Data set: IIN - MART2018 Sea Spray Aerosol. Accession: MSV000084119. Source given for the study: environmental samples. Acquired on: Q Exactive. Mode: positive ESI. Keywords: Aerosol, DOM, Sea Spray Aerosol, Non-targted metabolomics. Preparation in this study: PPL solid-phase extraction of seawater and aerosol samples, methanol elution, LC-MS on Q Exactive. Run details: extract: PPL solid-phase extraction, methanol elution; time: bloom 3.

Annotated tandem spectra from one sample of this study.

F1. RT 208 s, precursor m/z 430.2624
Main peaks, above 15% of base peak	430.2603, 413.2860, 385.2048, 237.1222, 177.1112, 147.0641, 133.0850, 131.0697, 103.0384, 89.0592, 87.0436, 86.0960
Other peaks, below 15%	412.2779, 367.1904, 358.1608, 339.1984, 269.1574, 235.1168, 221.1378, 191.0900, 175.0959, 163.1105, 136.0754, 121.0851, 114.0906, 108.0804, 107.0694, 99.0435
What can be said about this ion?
Ion formula C18H40NO10+; adduct and structure open. Estimated probability 0.97.
Peak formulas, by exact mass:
  430.2603: C18H40NO10+ (precursor)
  385.2048: C16H33O10+
  339.1984: C15H31O8+
  269.1574: C11H25O7+
  235.1168: C10H19O6+
  221.1378: C10H21O5+
  191.0900: C8H15O5+
  177.1112: C8H17O4+
  175.0959: C8H15O4+
  163.1105: C11H15O+
  147.0641: C6H11O4+
  133.0850: C6H13O3+
  131.0697: C6H11O3+
  121.0851: C5H13O3+
  107.0694: C4H11O3+
  103.0384: C4H7O3+
  99.0435: C5H7O2+
  89.0592: C4H9O2+
  87.0436: C4H7O2+

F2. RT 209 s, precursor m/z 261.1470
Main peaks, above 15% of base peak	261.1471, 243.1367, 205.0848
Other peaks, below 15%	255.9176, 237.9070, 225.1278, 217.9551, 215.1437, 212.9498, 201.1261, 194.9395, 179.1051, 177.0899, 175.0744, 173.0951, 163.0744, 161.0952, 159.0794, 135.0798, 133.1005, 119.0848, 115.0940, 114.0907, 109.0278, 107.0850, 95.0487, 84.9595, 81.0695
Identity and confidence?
Ion formula C16H21O3+; adduct and structure open. Estimated probability 1.00.
Peak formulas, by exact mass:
  261.1471: C16H21O3+ (precursor)
  243.1367: C16H19O2+
  205.0848: C12H13O3+
  201.1261: C14H17O+
  177.0899: C11H13O2+
  175.0744: C11H11O2+
  163.0744: C10H11O2+
  161.0952: C11H13O+
  133.1005: C10H13+
  109.0278: C6H5O2+
  95.0487: C6H7O+

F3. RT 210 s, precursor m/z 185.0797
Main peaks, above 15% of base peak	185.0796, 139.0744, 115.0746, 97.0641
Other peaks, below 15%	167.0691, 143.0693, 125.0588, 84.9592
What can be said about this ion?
Ion formula C9H13O4+; adduct and structure open. Estimated probability 0.99.
Peak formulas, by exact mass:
  185.0796: C9H13O4+ (precursor)
  143.0693: C7H11O3+
  139.0744: C8H11O2+
  125.0588: C7H9O2+
  115.0746: C6H11O2+
  97.0641: C6H9O+

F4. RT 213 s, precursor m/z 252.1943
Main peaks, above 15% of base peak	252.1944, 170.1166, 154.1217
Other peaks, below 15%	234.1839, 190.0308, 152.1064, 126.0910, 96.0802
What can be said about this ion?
Ion formula C15H26NO2+; adduct and structure open. Estimated probability 0.99.
Peak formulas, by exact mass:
  252.1944: C15H26NO2+ (precursor)
  234.1839: C15H24NO+
  170.1166: C9H16NO2+
  154.1217: C9H16NO+
  96.0802: C6H10N+

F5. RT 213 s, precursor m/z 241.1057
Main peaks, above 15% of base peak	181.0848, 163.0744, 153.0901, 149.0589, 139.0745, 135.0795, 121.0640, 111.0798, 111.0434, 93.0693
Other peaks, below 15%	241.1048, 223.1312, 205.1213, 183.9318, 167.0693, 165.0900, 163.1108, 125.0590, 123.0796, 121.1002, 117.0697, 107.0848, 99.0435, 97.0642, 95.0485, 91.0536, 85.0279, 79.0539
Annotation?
Ion C12H17O5+, likely [M+H]+ of C12H16O5; structure open. Estimated probability 0.90.
Peak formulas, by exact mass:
  241.1048: C12H17O5+ (precursor)
  181.0848: C10H13O3+
  167.0693: C9H11O3+
  165.0900: C10H13O2+
  163.1108: C11H15O+
  163.0744: C10H11O2+
  153.0901: C9H13O2+
  149.0589: C9H9O2+
  139.0745: C8H11O2+
  135.0795: C9H11O+
  125.0590: C7H9O2+
  123.0796: C8H11O+
  121.1002: C9H13+
  121.0640: C8H9O+
  117.0697: C9H9+
  111.0798: C7H11O+
  111.0434: C6H7O2+
  107.0848: C8H11+
  99.0435: C5H7O2+
  97.0642: C6H9O+
  95.0485: C6H7O+
  93.0693: C7H9+
  91.0536: C7H7+
  85.0279: C4H5O2+
  79.0539: C6H7+

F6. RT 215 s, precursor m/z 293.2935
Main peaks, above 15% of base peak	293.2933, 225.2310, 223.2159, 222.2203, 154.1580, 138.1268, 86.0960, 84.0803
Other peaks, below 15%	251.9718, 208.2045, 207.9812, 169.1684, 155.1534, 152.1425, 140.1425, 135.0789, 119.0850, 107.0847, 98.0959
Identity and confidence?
Ion formula C19H37N2+; adduct and structure open. Estimated probability 1.00.
Peak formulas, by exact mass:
  293.2933: C19H37N2+ (precursor)
  225.2310: C14H29N2+
  223.2159: C14H27N2+
  222.2203: C15H28N+
  169.1684: C10H21N2+
  155.1534: C9H19N2+
  154.1580: C10H20N+
  152.1425: C10H18N+
  140.1425: C9H18N+
  138.1268: C9H16N+
  86.0960: C5H12N+
  84.0803: C5H10N+

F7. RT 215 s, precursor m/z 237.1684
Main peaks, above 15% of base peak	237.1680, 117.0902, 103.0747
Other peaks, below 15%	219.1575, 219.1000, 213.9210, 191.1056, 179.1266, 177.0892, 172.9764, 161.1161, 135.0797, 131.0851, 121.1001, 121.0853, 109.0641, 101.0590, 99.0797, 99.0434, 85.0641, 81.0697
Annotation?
Ion C11H25O5+, likely [M+H]+ of C11H24O5; structure open. Estimated probability 0.95.
Peak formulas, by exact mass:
  237.1680: C11H25O5+ (precursor)
  161.1161: C8H17O3+
  121.0853: C5H13O3+
  117.0902: C6H13O2+
  103.0747: C5H11O2+

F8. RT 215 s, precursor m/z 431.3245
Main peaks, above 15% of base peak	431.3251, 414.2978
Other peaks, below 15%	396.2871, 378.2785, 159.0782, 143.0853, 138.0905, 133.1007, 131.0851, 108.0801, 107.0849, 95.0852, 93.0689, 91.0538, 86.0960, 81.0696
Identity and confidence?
Ion formula C26H43N2O3+; adduct and structure open. Estimated probability 0.99.
Peak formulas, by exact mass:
  431.3251: C26H43N2O3+ (precursor)
  414.2978: C26H40NO3+
  396.2871: C26H38NO2+
  138.0905: C8H12NO+
  108.0801: C7H10N+
  107.0849: C8H11+
  95.0852: C7H11+
  86.0960: C5H12N+

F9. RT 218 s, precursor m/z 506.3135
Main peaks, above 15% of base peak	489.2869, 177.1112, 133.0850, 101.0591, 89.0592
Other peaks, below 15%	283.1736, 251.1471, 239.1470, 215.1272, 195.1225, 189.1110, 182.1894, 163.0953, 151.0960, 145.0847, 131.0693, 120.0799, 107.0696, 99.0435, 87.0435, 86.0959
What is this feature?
Ion C21H48NO12+, likely [M+NH4]+ of C21H44O12; structure open. Estimated probability 0.99.
Possible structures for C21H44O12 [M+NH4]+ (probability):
  OCCOCCOCCOCCOCCOCC(O)COCCOCCOCCOCCO (in silico) (0.06)
  OCCOCCOCCOCCOCCOCCOCC(O)COCCOCCOCCO (in silico) (0.06)
  something else (0.88)
Peak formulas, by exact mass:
  489.2869: C21H45O12+
  189.1110: C9H17O4+
  177.1112: C8H17O4+
  145.0847: C7H13O3+
  133.0850: C6H13O3+
  107.0696: C4H11O3+
  101.0591: C5H9O2+
  89.0592: C4H9O2+
  87.0435: C4H7O2+

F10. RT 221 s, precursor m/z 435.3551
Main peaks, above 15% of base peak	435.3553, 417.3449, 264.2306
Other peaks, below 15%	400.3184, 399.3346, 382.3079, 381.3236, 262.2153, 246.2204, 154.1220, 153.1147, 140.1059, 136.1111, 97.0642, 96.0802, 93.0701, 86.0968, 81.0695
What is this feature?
Ion C26H47N2O3+, likely [M+H]+ of C26H46N2O3; structure open. Estimated probability 0.87.
Possible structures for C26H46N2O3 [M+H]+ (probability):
  NCCC1CC(O)CCC1C=CC1CC(O)CC(C=CC2CCC(O)CC2CCN)C1 (0.16)
  OC12CCCCC3CCN4CCCC(CCCCCCC5CCN(CCC1)C2O5)C4O3 (in silico) (0.03)
  something else (0.81)
Peak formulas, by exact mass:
  435.3553: C26H47N2O3+ (precursor)
  417.3449: C26H45N2O2+
  400.3184: C26H42NO2+
  399.3346: C26H43N2O+
  382.3079: C26H40NO+
  381.3236: C26H41N2+
  264.2306: C17H30NO+
  246.2204: C17H28N+
  140.1059: C8H14NO+
  136.1111: C9H14N+
  97.0642: C6H9O+

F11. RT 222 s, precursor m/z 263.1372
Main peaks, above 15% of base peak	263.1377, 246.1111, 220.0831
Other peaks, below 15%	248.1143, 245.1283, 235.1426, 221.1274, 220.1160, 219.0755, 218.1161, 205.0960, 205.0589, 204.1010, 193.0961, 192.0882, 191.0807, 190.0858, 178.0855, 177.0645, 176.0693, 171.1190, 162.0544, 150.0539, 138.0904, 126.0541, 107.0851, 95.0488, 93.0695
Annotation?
Tentative composition C14H19N2O3+. Estimated probability 0.82.
Peak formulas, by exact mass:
  263.1377: C14H19N2O3+ (precursor)
  246.1111: C14H16NO3+
  235.1426: C13H19N2O2+
  221.1274: C12H17N2O2+
  220.0831: C11H12N2O3+•
  219.0755: C11H11N2O3+
  218.1161: C13H16NO2+
  205.0960: C11H13N2O2+
  205.0589: C10H9N2O3+
  204.1010: C12H14NO2+
  193.0961: C10H13N2O2+
  192.0882: C10H12N2O2+•
  191.0807: C10H11N2O2+
  190.0858: C11H12NO2+
  178.0855: C10H12NO2+
  177.0645: C9H9N2O2+
  176.0693: C10H10NO2+
  162.0544: C9H8NO2+
  150.0539: C8H8NO2+
  138.0904: C8H12NO+
  126.0541: C6H8NO2+
  107.0851: C8H11+
  95.0488: C6H7O+
  93.0695: C7H9+

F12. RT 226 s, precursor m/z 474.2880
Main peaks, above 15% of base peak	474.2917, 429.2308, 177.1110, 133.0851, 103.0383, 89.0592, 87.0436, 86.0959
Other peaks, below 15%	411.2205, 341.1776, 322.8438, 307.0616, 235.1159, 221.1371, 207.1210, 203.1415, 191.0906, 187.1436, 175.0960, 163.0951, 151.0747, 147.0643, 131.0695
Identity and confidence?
Ion C20H44NO11+, likely [M+NH4]+ of C20H40O11; structure open. Estimated probability 0.96.
Possible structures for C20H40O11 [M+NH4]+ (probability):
  CCOC(=O)COCCOCCOCCOCCOCCOCCOCCOCCO (in silico) (0.19)
  something else (0.81)
Peak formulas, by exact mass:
  474.2917: C20H44NO11+ (precursor)
  429.2308: C18H37O11+
  411.2205: C18H35O10+
  341.1776: C14H29O9+
  235.1159: C10H19O6+
  221.1371: C10H21O5+
  207.1210: C9H19O5+
  203.1415: C14H19O+
  191.0906: C8H15O5+
  177.1110: C8H17O4+
  175.0960: C8H15O4+
  163.0951: C7H15O4+
  147.0643: C6H11O4+
  133.0851: C6H13O3+
  131.0695: C6H11O3+
  103.0383: C4H7O3+
  89.0592: C4H9O2+
  87.0436: C4H7O2+

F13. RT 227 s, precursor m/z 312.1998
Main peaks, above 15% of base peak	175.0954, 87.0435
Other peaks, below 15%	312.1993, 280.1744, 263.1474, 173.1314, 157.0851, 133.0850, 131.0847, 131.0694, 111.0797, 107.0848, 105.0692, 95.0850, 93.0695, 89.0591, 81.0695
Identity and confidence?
Ion C13H30NO7+, likely [M+NH4]+ of C13H26O7; structure open. Likely class: Organooxygen compounds. Estimated probability 0.95.
Possible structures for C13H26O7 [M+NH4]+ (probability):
  COCCOCCOCCOCCOCCOC(C)=O (0.18)
  2-methoxy-1,4,7,10,13,16-hexaoxacyclooctadecane, COC1COCCOCCOCCOCCOCCO1 (0.07)
  COCCOCCOCCOCCOCCOCC=O (0.03)
  something else (0.72)
Peak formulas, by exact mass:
  312.1993: C13H30NO7+ (precursor)
  280.1744: C12H26NO6+
  263.1474: C12H23O6+
  131.0694: C6H11O3+
  111.0797: C7H11O+
  107.0848: C8H11+
  89.0591: C4H9O2+
  87.0435: C4H7O2+

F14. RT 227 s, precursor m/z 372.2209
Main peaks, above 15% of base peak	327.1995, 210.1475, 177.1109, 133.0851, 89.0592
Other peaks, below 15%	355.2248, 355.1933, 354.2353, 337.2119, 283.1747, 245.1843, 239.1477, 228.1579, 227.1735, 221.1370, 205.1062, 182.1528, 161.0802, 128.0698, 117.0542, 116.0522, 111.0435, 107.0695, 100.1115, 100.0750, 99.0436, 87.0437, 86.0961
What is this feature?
Ion formula C15H34NO9+; adduct and structure open. Likely class: Carboxylic acids and derivatives. Estimated probability 0.97.
Peak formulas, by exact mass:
  355.1933: C15H31O9+
  327.1995: C14H31O8+
  239.1477: C10H23O6+
  228.1579: C12H22NO3+
  210.1475: C12H20NO2+
  182.1528: C11H20NO+
  177.1109: C8H17O4+
  133.0851: C6H13O3+
  89.0592: C4H9O2+
  87.0437: C4H7O2+

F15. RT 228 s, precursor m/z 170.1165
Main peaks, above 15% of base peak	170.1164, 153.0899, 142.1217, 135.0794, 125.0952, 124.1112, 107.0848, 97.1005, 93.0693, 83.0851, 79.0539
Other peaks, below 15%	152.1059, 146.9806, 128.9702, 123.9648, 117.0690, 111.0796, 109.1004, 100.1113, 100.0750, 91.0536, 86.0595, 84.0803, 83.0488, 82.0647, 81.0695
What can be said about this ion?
Ion formula C9H16NO2+; adduct and structure open. Estimated probability 1.00.
Peak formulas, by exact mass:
  170.1164: C9H16NO2+ (precursor)
  153.0899: C9H13O2+
  152.1059: C9H14NO+
  142.1217: C8H16NO+
  135.0794: C9H11O+
  125.0952: C8H13O+
  124.1112: C8H14N+
  117.0690: C9H9+
  111.0796: C7H11O+
  109.1004: C8H13+
  107.0848: C8H11+
  100.1113: C6H14N+
  100.0750: C5H10NO+
  97.1005: C7H13+
  93.0693: C7H9+
  86.0595: C4H8NO+
  83.0851: C6H11+
  81.0695: C6H9+
  79.0539: C6H7+

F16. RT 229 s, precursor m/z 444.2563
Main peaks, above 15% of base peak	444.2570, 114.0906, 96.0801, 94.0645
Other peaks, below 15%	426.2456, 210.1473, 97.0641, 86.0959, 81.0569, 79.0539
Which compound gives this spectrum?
Tentative composition C22H38NO8+. Estimated probability 0.55.
Peak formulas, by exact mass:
  444.2570: C22H38NO8+ (precursor)
  426.2456: C22H36NO7+
  114.0906: C6H12NO+
  97.0641: C6H9O+
  96.0801: C6H10N+
  94.0645: C6H8N+
  79.0539: C6H7+

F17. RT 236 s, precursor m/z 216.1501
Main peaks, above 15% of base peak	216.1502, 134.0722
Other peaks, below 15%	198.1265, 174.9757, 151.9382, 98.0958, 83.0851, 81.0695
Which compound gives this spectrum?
Ion C12H23ClN+, likely [M+H]+ of C12H22ClN; structure open. Estimated probability 0.99.
Possible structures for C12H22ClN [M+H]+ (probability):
  2-chloro-N-cyclohexylcyclohexan-1-amine, ClC1CCCCC1NC1CCCCC1 (0.36)
  4-chloro-N-cyclohexylcyclohexan-1-amine, ClC1CCC(NC2CCCCC2)CC1 (0.06)
  N-[(3-chlorocyclopentyl)methyl]cyclohexanamine, ClC1CCC(CNC2CCCCC2)C1 (0.05)
  N-[(2-chlorocyclopentyl)methyl]cyclohexanamine, ClC1CCCC1CNC1CCCCC1 (0.04)
  something else (0.49)
Peak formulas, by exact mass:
  216.1502: C12H23ClN+ (precursor)
  134.0722: C6H13ClN+
  98.0958: C6H12N+
  83.0851: C6H11+
  81.0695: C6H9+

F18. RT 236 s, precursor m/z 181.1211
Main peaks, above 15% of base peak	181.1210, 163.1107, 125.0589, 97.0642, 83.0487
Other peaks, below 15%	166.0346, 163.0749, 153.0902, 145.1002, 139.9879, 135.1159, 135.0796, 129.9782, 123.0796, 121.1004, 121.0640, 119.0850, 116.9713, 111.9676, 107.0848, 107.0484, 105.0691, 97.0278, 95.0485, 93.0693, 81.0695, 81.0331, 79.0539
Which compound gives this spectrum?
Ion formula C11H17O2+; adduct and structure open. Estimated probability 1.00.
Peak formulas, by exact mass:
  181.1210: C11H17O2+ (precursor)
  163.1107: C11H15O+
  145.1002: C11H13+
  135.1159: C10H15+
  125.0589: C7H9O2+
  121.1004: C9H13+
  107.0848: C8H11+
  97.0642: C6H9O+
  95.0485: C6H7O+
  93.0693: C7H9+
  83.0487: C5H7O+

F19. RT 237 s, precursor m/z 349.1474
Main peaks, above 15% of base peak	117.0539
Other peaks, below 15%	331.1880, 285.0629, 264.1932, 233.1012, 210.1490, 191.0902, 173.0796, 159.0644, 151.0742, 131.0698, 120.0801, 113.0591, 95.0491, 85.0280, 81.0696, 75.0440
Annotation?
Tentative composition C15H25O9+. Estimated probability 0.85.
Possible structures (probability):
  CC(=O)OCC(O)COCC(COCC(O)COC(C)=O)OC(C)=O as [M+H-H2O]+ (0.17)
  O=C(O)CCCC1OC(CCCC(=O)O)OC(CCCC(=O)O)O1 as [M+H]+ (0.05)
  something else (0.78)
Peak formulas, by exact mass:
  233.1012: C10H17O6+
  191.0902: C8H15O5+
  173.0796: C8H13O4+
  159.0644: C7H11O4+
  117.0539: C5H9O3+
  113.0591: C6H9O2+
  75.0440: C3H7O2+

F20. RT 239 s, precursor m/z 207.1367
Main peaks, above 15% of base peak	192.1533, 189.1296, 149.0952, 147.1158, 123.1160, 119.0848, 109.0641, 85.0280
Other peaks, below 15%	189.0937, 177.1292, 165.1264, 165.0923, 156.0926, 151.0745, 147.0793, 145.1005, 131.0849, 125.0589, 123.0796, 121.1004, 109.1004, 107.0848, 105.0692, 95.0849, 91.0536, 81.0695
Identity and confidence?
Ion formula C13H19O2+; adduct and structure open. Estimated probability 1.00.
Peak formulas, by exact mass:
  165.1264: C11H17O+
  151.0745: C9H11O2+
  149.0952: C10H13O+
  147.1158: C11H15+
  147.0793: C10H11O+
  145.1005: C11H13+
  131.0849: C10H11+
  125.0589: C7H9O2+
  123.1160: C9H15+
  123.0796: C8H11O+
  121.1004: C9H13+
  119.0848: C9H11+
  109.1004: C8H13+
  109.0641: C7H9O+
  107.0848: C8H11+
  105.0692: C8H9+
  95.0849: C7H11+
  91.0536: C7H7+
  85.0280: C4H5O2+
  81.0695: C6H9+

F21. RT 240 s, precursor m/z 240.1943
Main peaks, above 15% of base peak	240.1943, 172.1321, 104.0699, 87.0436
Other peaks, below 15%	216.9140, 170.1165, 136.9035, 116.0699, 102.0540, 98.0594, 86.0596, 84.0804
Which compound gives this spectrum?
Ion C14H26NO2+, likely [M+H]+ of C14H25NO2; structure open. Estimated probability 0.93.
Possible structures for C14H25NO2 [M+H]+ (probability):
  CC(C)=CCN(CC=C(C)C)CCCC(=O)O (in silico) (0.11)
  something else (0.89)
Peak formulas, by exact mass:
  240.1943: C14H26NO2+ (precursor)
  172.1321: C9H18NO2+
  170.1165: C9H16NO2+
  116.0699: C5H10NO2+
  104.0699: C4H10NO2+
  98.0594: C5H8NO+
  87.0436: C4H7O2+
  86.0596: C4H8NO+

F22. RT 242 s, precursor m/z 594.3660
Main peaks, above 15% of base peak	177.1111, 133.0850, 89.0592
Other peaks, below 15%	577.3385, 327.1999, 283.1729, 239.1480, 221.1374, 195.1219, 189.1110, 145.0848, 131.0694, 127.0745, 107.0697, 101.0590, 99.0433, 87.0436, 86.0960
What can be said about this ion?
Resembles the [M+NH4]+ spectrum of dodecaethylene glycol (OCCOCCOCCOCCOCCOCCOCCOCCOCCOCCOCCOCCO, m/z 564.3590); the precursor differs by +CH2O. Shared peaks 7, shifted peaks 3. So [M+NH4]+ of C25H52O14. The formula is firmer than the structure.
Peak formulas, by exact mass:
  577.3385: C25H53O14+
  221.1374: C10H21O5+
  177.1111: C8H17O4+
  133.0850: C6H13O3+
  131.0694: C6H11O3+
  89.0592: C4H9O2+
  87.0436: C4H7O2+
